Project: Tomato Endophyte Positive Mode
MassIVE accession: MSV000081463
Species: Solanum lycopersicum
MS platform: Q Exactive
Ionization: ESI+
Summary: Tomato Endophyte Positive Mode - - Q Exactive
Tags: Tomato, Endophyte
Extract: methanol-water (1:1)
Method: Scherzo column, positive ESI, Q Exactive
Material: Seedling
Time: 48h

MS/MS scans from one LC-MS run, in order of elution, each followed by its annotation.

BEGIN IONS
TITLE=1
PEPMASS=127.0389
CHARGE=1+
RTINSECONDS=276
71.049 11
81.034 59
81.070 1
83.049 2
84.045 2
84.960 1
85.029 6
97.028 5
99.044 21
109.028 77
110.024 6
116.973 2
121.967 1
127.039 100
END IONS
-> Composition C6H7O3+; not identified further. Confidence 1.00.
Assigned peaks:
  m/z 127.039 precursor
  m/z 109.028 C6H5O2+ (H2O lost)
  m/z 99.044 C5H7O2+ (CO lost)
  m/z 97.028 C5H5O2+ (CH2O lost)
  m/z 85.029 C4H5O2+ (C2H2O lost)
  m/z 81.034 C5H5O+ (CH2O2 lost)
  m/z 71.049 C4H7O+ (C2O2 lost)

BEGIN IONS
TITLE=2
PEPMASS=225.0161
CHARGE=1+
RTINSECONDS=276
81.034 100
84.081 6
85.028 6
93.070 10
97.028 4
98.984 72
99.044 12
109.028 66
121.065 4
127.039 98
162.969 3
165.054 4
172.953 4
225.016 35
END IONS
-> Composition C6H10O7P+; not identified further. Confidence 0.96.
Structure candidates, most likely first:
  O=P1(O)OCC2OC(O)C(O)C(O)C2O1 as [M+H-H2O]+ 6%
  O=C1C=CC(C(O)COP(=O)(O)O)O1 as [M+H]+ 4%
  O=C1COP(=O)(O)OCC(O)C(O)C1O as [M+H-H2O]+ 4%
  none of these 86%
Assigned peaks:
  m/z 225.016 precursor
  m/z 127.039 C6H7O3+ (H3PO4 lost)
  m/z 109.028 C6H5O2+
  m/z 99.044 C5H7O2+
  m/z 98.984 H4O4P+
  m/z 85.028 C4H5O2+
  m/z 81.034 C5H5O+

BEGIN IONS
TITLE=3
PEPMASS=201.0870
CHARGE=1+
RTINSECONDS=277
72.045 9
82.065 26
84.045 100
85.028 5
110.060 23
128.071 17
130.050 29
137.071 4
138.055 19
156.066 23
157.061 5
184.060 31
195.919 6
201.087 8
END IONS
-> Composition C8H13N2O4+; not identified further. Class: Carboxylic acids and derivatives. Confidence 0.99.
Assigned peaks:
  m/z 201.087 precursor
  m/z 184.060 C8H10NO4+ (NH3 lost)
  m/z 157.061 C6H9N2O3+ (C2H4O lost)
  m/z 156.066 C7H10NO3+ (CH3NO lost)
  m/z 138.055 C7H8NO2+ (CH5NO2 lost)
  m/z 130.050 C5H8NO3+ (C3H5NO lost)
  m/z 128.071 C6H10NO2+ (C2H3NO2 lost)
  m/z 110.060 C6H8NO+ (C2H5NO3 lost)
  m/z 85.028 C4H5O2+
  m/z 84.045 C4H6NO+
  m/z 82.065 C5H8N+
  m/z 72.045 C3H6NO+

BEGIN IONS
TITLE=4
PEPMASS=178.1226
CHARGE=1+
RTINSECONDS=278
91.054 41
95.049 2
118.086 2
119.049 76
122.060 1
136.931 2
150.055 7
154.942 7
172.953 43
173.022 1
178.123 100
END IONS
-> Composition C11H16NO+; not identified further. Confidence 1.00.
Structure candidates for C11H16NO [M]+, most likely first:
  (2-formylphenyl)methyl-trimethylazanium, C[N+](C)(C)Cc1ccccc1C=O 25%
  [(E)-2-(4-hydroxyphenyl)ethenyl]-trimethylazanium, C[N+](C)(C)C=Cc1ccc(O)cc1 6%
  trimethyl(phenacyl)azanium, C[N+](C)(C)CC(=O)c1ccccc1 5%
  trimethyl-(4-methylbenzoyl)azanium, Cc1ccc(C(=O)[N+](C)(C)C)cc1 4%
  none of these 60%
Assigned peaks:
  m/z 178.123 precursor
  m/z 119.049 C8H7O+ (C3H9N lost)
  m/z 91.054 C7H7+ (C4H9NO lost)

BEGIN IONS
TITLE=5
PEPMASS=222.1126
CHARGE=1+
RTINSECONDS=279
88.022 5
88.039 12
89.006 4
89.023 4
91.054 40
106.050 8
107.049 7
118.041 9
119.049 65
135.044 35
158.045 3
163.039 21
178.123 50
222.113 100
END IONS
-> Composition C12H16NO3+; not identified further. Confidence 1.00.
Assigned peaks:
  m/z 222.113 precursor
  m/z 178.123 C11H16NO+ (CO2 lost)
  m/z 163.039 C9H7O3+ (C3H9N lost)
  m/z 135.044 C8H7O2+ (C4H9NO lost)
  m/z 119.049 C8H7O+
  m/z 118.041 C8H6O+•
  m/z 107.049 C7H7O+
  m/z 106.050 C3H8NO3+
  m/z 91.054 C7H7+
  m/z 89.023 C3H5O3+
  m/z 88.039 C3H6NO2+

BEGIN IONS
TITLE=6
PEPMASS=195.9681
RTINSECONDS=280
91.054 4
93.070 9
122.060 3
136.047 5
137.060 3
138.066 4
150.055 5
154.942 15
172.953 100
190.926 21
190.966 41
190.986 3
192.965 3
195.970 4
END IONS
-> Unknown.

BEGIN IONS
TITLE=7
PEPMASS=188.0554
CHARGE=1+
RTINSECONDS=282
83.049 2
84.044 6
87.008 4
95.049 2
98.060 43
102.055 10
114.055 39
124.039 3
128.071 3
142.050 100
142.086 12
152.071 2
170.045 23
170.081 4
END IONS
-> Composition C7H10NO5+; not identified further. Confidence 0.99.
Structure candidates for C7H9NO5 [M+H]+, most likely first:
  Macpca, O=C(O)CC(=O)NC1(C(=O)O)CC1 22%
  none of these 78%
Assigned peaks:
  m/z 170.045 C7H8NO4+ (H2O lost)
  m/z 142.050 C6H8NO3+ (CH2O2 lost)
  m/z 114.055 C5H8NO2+ (C2H2O3 lost)
  m/z 102.055 C4H8NO2+ (C3H2O3 lost)
  m/z 98.060 C5H8NO+ (C2H2O4 lost)
  m/z 84.044 C4H6NO+

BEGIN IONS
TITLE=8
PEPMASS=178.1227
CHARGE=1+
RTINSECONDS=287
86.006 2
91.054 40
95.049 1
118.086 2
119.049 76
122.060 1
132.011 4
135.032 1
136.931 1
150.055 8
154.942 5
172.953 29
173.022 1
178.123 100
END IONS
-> Composition C11H16NO+; not identified further. Confidence 1.00.
Structure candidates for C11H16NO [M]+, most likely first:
  [(E)-2-(4-hydroxyphenyl)ethenyl]-trimethylazanium, C[N+](C)(C)C=Cc1ccc(O)cc1 12%
  trimethyl(phenacyl)azanium, C[N+](C)(C)CC(=O)c1ccccc1 10%
  trimethyl-(4-methylbenzoyl)azanium, Cc1ccc(C(=O)[N+](C)(C)C)cc1 6%
  (2-formylphenyl)methyl-trimethylazanium, C[N+](C)(C)Cc1ccccc1C=O 5%
  none of these 67%
Assigned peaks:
  m/z 178.123 precursor
  m/z 119.049 C8H7O+ (C3H9N lost)
  m/z 91.054 C7H7+ (C4H9NO lost)

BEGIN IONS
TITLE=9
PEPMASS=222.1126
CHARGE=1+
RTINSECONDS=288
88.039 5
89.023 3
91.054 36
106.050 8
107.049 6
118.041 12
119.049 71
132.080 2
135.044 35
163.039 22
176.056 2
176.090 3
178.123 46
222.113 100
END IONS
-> Composition C12H16NO3+; not identified further. Confidence 1.00.
Assigned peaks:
  m/z 222.113 precursor
  m/z 178.123 C11H16NO+ (CO2 lost)
  m/z 163.039 C9H7O3+ (C3H9N lost)
  m/z 135.044 C8H7O2+ (C4H9NO lost)
  m/z 119.049 C8H7O+
  m/z 118.041 C8H6O+•
  m/z 107.049 C7H7O+
  m/z 106.050 C3H8NO3+
  m/z 91.054 C7H7+
  m/z 89.023 C3H5O3+
  m/z 88.039 C3H6NO2+

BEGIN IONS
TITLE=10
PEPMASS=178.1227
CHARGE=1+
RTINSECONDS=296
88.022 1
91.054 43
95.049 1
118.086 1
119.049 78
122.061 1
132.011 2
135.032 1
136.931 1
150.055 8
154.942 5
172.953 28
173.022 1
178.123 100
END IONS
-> Composition C11H16NO+; not identified further. Confidence 1.00.
Structure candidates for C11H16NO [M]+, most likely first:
  [(E)-2-(4-hydroxyphenyl)ethenyl]-trimethylazanium, C[N+](C)(C)C=Cc1ccc(O)cc1 12%
  trimethyl(phenacyl)azanium, C[N+](C)(C)CC(=O)c1ccccc1 10%
  trimethyl-(4-methylbenzoyl)azanium, Cc1ccc(C(=O)[N+](C)(C)C)cc1 6%
  (2-formylphenyl)methyl-trimethylazanium, C[N+](C)(C)Cc1ccccc1C=O 5%
  none of these 67%
Assigned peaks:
  m/z 178.123 precursor
  m/z 119.049 C8H7O+ (C3H9N lost)
  m/z 91.054 C7H7+ (C4H9NO lost)

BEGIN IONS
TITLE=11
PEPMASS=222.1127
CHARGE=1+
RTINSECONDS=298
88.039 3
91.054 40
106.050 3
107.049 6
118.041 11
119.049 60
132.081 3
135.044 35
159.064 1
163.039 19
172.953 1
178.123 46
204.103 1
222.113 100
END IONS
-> Composition C12H16NO3+; not identified further. Confidence 1.00.
Assigned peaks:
  m/z 222.113 precursor
  m/z 178.123 C11H16NO+ (CO2 lost)
  m/z 163.039 C9H7O3+ (C3H9N lost)
  m/z 135.044 C8H7O2+ (C4H9NO lost)
  m/z 132.081 C9H10N+ (C3H6O3 lost)
  m/z 119.049 C8H7O+
  m/z 118.041 C8H6O+•
  m/z 107.049 C7H7O+
  m/z 106.050 C3H8NO3+
  m/z 91.054 C7H7+
  m/z 88.039 C3H6NO2+

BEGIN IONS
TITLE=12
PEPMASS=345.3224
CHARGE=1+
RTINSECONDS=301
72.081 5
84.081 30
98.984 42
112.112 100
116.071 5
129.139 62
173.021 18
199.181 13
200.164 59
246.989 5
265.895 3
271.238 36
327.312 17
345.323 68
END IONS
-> C18H41N4O2+ fits the precursor and fragments; [M+H]+ of C18H40N4O2. Structure not assigned.
Assigned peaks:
  m/z 345.323 precursor
  m/z 327.312 C18H39N4O+ (H2O lost)
  m/z 271.238 C15H31N2O2+ (C3H10N2 lost)
  m/z 200.164 C11H22NO2+
  m/z 199.181 C11H23N2O+
  m/z 129.139 C7H17N2+
  m/z 116.071 C5H10NO2+
  m/z 112.112 C7H14N+
  m/z 84.081 C5H10N+
  m/z 72.081 C4H10N+

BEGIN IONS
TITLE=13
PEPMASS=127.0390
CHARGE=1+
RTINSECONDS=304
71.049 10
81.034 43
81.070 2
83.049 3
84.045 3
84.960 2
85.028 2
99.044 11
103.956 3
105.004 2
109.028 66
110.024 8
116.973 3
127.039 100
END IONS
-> Composition C6H7O3+; not identified further. Confidence 1.00.
Assigned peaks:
  m/z 127.039 precursor
  m/z 109.028 C6H5O2+ (H2O lost)
  m/z 99.044 C5H7O2+ (CO lost)
  m/z 83.049 C5H7O+ (CO2 lost)
  m/z 81.034 C5H5O+ (CH2O2 lost)
  m/z 71.049 C4H7O+ (C2O2 lost)

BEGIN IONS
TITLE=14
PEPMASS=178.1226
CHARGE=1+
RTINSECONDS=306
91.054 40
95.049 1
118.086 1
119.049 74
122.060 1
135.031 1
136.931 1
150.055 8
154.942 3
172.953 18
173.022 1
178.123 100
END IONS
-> Composition C11H16NO+; not identified further. Confidence 1.00.
Structure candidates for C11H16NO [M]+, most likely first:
  [(E)-2-(4-hydroxyphenyl)ethenyl]-trimethylazanium, C[N+](C)(C)C=Cc1ccc(O)cc1 12%
  trimethyl(phenacyl)azanium, C[N+](C)(C)CC(=O)c1ccccc1 10%
  trimethyl-(4-methylbenzoyl)azanium, Cc1ccc(C(=O)[N+](C)(C)C)cc1 6%
  (2-formylphenyl)methyl-trimethylazanium, C[N+](C)(C)Cc1ccccc1C=O 5%
  none of these 67%
Assigned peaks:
  m/z 178.123 precursor
  m/z 119.049 C8H7O+ (C3H9N lost)
  m/z 91.054 C7H7+ (C4H9NO lost)

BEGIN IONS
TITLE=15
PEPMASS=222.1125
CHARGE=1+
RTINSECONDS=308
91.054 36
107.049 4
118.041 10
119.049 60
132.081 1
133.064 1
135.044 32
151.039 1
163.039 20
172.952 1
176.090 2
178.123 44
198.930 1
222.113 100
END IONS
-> Composition C12H16NO3+; not identified further. Confidence 1.00.
Assigned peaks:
  m/z 222.113 precursor
  m/z 178.123 C11H16NO+ (CO2 lost)
  m/z 163.039 C9H7O3+ (C3H9N lost)
  m/z 135.044 C8H7O2+ (C4H9NO lost)
  m/z 119.049 C8H7O+
  m/z 118.041 C8H6O+•
  m/z 107.049 C7H7O+
  m/z 91.054 C7H7+

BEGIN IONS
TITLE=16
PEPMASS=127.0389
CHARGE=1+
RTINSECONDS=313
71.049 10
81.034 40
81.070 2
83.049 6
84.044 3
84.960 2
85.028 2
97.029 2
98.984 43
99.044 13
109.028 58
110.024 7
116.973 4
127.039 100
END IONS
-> Composition C6H7O3+; not identified further. Possibly formed in the source. Confidence 1.00.
Assigned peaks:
  m/z 127.039 precursor
  m/z 109.028 C6H5O2+ (H2O lost)
  m/z 99.044 C5H7O2+ (CO lost)
  m/z 85.028 C4H5O2+ (C2H2O lost)
  m/z 83.049 C5H7O+ (CO2 lost)
  m/z 81.034 C5H5O+ (CH2O2 lost)
  m/z 71.049 C4H7O+ (C2O2 lost)

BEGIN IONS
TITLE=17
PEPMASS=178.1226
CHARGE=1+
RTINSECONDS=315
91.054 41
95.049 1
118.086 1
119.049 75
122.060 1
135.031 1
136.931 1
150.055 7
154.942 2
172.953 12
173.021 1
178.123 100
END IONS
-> Composition C11H16NO+; not identified further. Confidence 1.00.
Structure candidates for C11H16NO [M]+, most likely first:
  [(E)-2-(4-hydroxyphenyl)ethenyl]-trimethylazanium, C[N+](C)(C)C=Cc1ccc(O)cc1 12%
  trimethyl(phenacyl)azanium, C[N+](C)(C)CC(=O)c1ccccc1 10%
  trimethyl-(4-methylbenzoyl)azanium, Cc1ccc(C(=O)[N+](C)(C)C)cc1 6%
  (2-formylphenyl)methyl-trimethylazanium, C[N+](C)(C)Cc1ccccc1C=O 5%
  none of these 67%
Assigned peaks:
  m/z 178.123 precursor
  m/z 119.049 C8H7O+ (C3H9N lost)
  m/z 91.054 C7H7+ (C4H9NO lost)

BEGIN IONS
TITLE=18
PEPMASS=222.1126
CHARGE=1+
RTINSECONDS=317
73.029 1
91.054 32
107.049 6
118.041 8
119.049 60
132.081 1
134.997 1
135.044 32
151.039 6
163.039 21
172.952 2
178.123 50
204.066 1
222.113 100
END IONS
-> Composition C12H16NO3+; not identified further. Confidence 1.00.
Assigned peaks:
  m/z 222.113 precursor
  m/z 178.123 C11H16NO+ (CO2 lost)
  m/z 163.039 C9H7O3+ (C3H9N lost)
  m/z 151.039 C8H7O3+ (C4H9N lost)
  m/z 135.044 C8H7O2+ (C4H9NO lost)
  m/z 119.049 C8H7O+
  m/z 118.041 C8H6O+•
  m/z 107.049 C7H7O+
  m/z 91.054 C7H7+

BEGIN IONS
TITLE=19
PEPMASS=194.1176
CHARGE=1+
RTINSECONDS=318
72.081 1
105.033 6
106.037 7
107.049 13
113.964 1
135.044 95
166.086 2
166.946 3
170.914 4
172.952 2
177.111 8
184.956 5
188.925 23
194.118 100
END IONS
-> Composition C11H16NO2+; not identified further. Confidence 0.98.
Assigned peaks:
  m/z 194.118 precursor
  m/z 135.044 C8H7O2+ (C3H9N lost)
  m/z 107.049 C7H7O+ (C4H9NO lost)
  m/z 105.033 C7H5O+ (C4H11NO lost)

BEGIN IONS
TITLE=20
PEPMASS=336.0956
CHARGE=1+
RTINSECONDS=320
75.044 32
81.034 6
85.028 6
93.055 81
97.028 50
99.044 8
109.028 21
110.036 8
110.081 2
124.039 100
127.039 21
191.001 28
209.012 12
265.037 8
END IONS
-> Composition C9H22NO10S+; not identified further. Class: Glycerolipids. Confidence 0.95.
Assigned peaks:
  m/z 265.037 C9H13O7S+ (H9NO3 lost)
  m/z 209.012 C6H9O6S+
  m/z 191.001 C6H7O5S+
  m/z 127.039 C6H7O3+
  m/z 109.028 C6H5O2+
  m/z 99.044 C5H7O2+
  m/z 97.028 C5H5O2+
  m/z 93.055 C3H9O3+
  m/z 85.028 C4H5O2+
  m/z 81.034 C5H5O+
  m/z 75.044 C3H7O2+

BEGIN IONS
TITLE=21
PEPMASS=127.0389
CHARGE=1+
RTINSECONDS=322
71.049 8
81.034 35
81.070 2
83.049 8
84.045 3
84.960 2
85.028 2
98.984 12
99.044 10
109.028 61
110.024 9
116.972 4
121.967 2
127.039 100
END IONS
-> Composition C6H7O3+; not identified further. Confidence 1.00.
Assigned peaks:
  m/z 127.039 precursor
  m/z 109.028 C6H5O2+ (H2O lost)
  m/z 99.044 C5H7O2+ (CO lost)
  m/z 83.049 C5H7O+ (CO2 lost)
  m/z 81.034 C5H5O+ (CH2O2 lost)
  m/z 71.049 C4H7O+ (C2O2 lost)

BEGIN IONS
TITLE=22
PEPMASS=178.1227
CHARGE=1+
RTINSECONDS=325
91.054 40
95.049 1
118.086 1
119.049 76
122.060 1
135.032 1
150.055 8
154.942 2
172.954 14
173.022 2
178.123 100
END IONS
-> Composition C11H16NO+; not identified further. Confidence 1.00.
Structure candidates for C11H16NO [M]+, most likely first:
  [(E)-2-(4-hydroxyphenyl)ethenyl]-trimethylazanium, C[N+](C)(C)C=Cc1ccc(O)cc1 12%
  trimethyl(phenacyl)azanium, C[N+](C)(C)CC(=O)c1ccccc1 10%
  trimethyl-(4-methylbenzoyl)azanium, Cc1ccc(C(=O)[N+](C)(C)C)cc1 6%
  (2-formylphenyl)methyl-trimethylazanium, C[N+](C)(C)Cc1ccccc1C=O 5%
  none of these 67%
Assigned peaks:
  m/z 178.123 precursor
  m/z 119.049 C8H7O+ (C3H9N lost)
  m/z 91.054 C7H7+ (C4H9NO lost)

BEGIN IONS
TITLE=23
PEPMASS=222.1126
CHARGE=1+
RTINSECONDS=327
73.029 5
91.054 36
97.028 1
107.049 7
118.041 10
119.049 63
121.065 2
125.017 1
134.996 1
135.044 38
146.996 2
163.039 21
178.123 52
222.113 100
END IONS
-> Composition C12H16NO3+; not identified further. Confidence 1.00.
Assigned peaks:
  m/z 222.113 precursor
  m/z 178.123 C11H16NO+ (CO2 lost)
  m/z 163.039 C9H7O3+ (C3H9N lost)
  m/z 135.044 C8H7O2+ (C4H9NO lost)
  m/z 119.049 C8H7O+
  m/z 118.041 C8H6O+•
  m/z 107.049 C7H7O+
  m/z 91.054 C7H7+
  m/z 73.029 C3H5O2+

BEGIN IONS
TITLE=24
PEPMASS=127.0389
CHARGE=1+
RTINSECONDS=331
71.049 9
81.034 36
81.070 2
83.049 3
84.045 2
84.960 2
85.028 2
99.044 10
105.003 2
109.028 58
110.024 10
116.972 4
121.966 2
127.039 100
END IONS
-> Composition C6H7O3+; not identified further. Confidence 1.00.
Assigned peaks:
  m/z 127.039 precursor
  m/z 109.028 C6H5O2+ (H2O lost)
  m/z 99.044 C5H7O2+ (CO lost)
  m/z 85.028 C4H5O2+ (C2H2O lost)
  m/z 83.049 C5H7O+ (CO2 lost)
  m/z 81.034 C5H5O+ (CH2O2 lost)
  m/z 71.049 C4H7O+ (C2O2 lost)

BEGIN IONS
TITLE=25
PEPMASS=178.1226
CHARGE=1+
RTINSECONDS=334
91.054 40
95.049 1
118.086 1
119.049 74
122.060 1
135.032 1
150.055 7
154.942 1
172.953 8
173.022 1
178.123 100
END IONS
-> Composition C11H16NO+; not identified further. Confidence 1.00.
Structure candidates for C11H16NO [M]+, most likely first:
  [(E)-2-(4-hydroxyphenyl)ethenyl]-trimethylazanium, C[N+](C)(C)C=Cc1ccc(O)cc1 12%
  trimethyl(phenacyl)azanium, C[N+](C)(C)CC(=O)c1ccccc1 10%
  trimethyl-(4-methylbenzoyl)azanium, Cc1ccc(C(=O)[N+](C)(C)C)cc1 6%
  (2-formylphenyl)methyl-trimethylazanium, C[N+](C)(C)Cc1ccccc1C=O 5%
  none of these 67%
Assigned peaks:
  m/z 178.123 precursor
  m/z 119.049 C8H7O+ (C3H9N lost)
  m/z 91.054 C7H7+ (C4H9NO lost)

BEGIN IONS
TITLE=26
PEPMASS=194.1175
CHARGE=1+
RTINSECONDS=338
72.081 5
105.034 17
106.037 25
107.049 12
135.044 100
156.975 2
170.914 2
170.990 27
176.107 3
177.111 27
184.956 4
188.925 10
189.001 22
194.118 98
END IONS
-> Composition C11H16NO2+; not identified further. Confidence 0.98.
Assigned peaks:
  m/z 194.118 precursor
  m/z 135.044 C8H7O2+ (C3H9N lost)
  m/z 107.049 C7H7O+ (C4H9NO lost)
  m/z 105.034 C7H5O+ (C4H11NO lost)
  m/z 72.081 C4H10N+

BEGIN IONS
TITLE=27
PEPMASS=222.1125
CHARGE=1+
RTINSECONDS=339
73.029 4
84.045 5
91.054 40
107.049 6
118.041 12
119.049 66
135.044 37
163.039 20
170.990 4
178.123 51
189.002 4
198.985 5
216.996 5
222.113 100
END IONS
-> Composition C12H16NO3+; not identified further. Confidence 1.00.
Assigned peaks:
  m/z 222.113 precursor
  m/z 178.123 C11H16NO+ (CO2 lost)
  m/z 163.039 C9H7O3+ (C3H9N lost)
  m/z 135.044 C8H7O2+ (C4H9NO lost)
  m/z 119.049 C8H7O+
  m/z 118.041 C8H6O+•
  m/z 107.049 C7H7O+
  m/z 91.054 C7H7+
  m/z 84.045 C4H6NO+
  m/z 73.029 C3H5O2+

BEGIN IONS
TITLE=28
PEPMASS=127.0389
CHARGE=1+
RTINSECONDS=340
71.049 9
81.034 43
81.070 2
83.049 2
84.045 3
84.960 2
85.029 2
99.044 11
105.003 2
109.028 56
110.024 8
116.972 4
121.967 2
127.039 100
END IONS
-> Composition C6H7O3+; not identified further. Confidence 1.00.
Assigned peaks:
  m/z 127.039 precursor
  m/z 109.028 C6H5O2+ (H2O lost)
  m/z 99.044 C5H7O2+ (CO lost)
  m/z 81.034 C5H5O+ (CH2O2 lost)
  m/z 71.049 C4H7O+ (C2O2 lost)

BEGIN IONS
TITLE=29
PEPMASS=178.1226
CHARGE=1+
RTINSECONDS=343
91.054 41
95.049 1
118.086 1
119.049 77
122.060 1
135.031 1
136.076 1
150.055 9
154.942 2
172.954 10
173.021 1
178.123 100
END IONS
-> Composition C11H16NO+; not identified further. Confidence 1.00.
Structure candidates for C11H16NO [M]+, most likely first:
  [(E)-2-(4-hydroxyphenyl)ethenyl]-trimethylazanium, C[N+](C)(C)C=Cc1ccc(O)cc1 12%
  trimethyl(phenacyl)azanium, C[N+](C)(C)CC(=O)c1ccccc1 10%
  trimethyl-(4-methylbenzoyl)azanium, Cc1ccc(C(=O)[N+](C)(C)C)cc1 6%
  (2-formylphenyl)methyl-trimethylazanium, C[N+](C)(C)Cc1ccccc1C=O 5%
  none of these 67%
Assigned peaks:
  m/z 178.123 precursor
  m/z 119.049 C8H7O+ (C3H9N lost)
  m/z 91.054 C7H7+ (C4H9NO lost)

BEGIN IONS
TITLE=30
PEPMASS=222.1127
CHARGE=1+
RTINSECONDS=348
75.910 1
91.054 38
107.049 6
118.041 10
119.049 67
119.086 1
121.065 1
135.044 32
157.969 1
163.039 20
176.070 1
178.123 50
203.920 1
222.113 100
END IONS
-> Composition C12H16NO3+; not identified further. Confidence 1.00.
Assigned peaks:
  m/z 222.113 precursor
  m/z 178.123 C11H16NO+ (CO2 lost)
  m/z 163.039 C9H7O3+ (C3H9N lost)
  m/z 135.044 C8H7O2+ (C4H9NO lost)
  m/z 119.049 C8H7O+
  m/z 118.041 C8H6O+•
  m/z 107.049 C7H7O+
  m/z 91.054 C7H7+

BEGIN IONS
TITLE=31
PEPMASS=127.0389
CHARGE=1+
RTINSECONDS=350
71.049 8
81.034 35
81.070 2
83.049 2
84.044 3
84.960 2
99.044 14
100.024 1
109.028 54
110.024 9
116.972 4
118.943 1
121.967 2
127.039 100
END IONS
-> Composition C6H7O3+; not identified further. Confidence 1.00.
Assigned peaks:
  m/z 127.039 precursor
  m/z 109.028 C6H5O2+ (H2O lost)
  m/z 99.044 C5H7O2+ (CO lost)
  m/z 81.034 C5H5O+ (CH2O2 lost)
  m/z 71.049 C4H7O+ (C2O2 lost)

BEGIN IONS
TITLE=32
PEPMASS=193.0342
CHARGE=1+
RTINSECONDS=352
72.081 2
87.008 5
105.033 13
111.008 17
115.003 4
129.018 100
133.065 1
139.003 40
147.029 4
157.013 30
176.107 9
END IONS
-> C6H8O7, seen as [M+H]+. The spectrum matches Citric acid, O=C(O)CC(O)(CC(=O)O)C(=O)O (MSI level 2).
Assigned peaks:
  m/z 157.013 C6H5O5+ (2 H2O lost)
  m/z 147.029 C5H7O5+ (CH2O2 lost)
  m/z 129.018 C5H5O4+ (CH2O2 + H2O lost)
  m/z 115.003 C4H3O4+ (C2H6O3 lost)
  m/z 111.008 C5H3O3+ (CH6O4 lost)
  m/z 87.008 C3H3O3+

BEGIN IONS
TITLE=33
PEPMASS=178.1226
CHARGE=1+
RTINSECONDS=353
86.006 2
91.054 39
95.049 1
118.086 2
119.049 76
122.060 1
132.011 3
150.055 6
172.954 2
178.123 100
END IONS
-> Composition C11H16NO+; not identified further. Confidence 1.00.
Structure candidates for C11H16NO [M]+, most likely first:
  [(E)-2-(4-hydroxyphenyl)ethenyl]-trimethylazanium, C[N+](C)(C)C=Cc1ccc(O)cc1 12%
  trimethyl(phenacyl)azanium, C[N+](C)(C)CC(=O)c1ccccc1 10%
  trimethyl-(4-methylbenzoyl)azanium, Cc1ccc(C(=O)[N+](C)(C)C)cc1 6%
  (2-formylphenyl)methyl-trimethylazanium, C[N+](C)(C)Cc1ccccc1C=O 5%
  none of these 67%
Assigned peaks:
  m/z 178.123 precursor
  m/z 119.049 C8H7O+ (C3H9N lost)
  m/z 91.054 C7H7+ (C4H9NO lost)
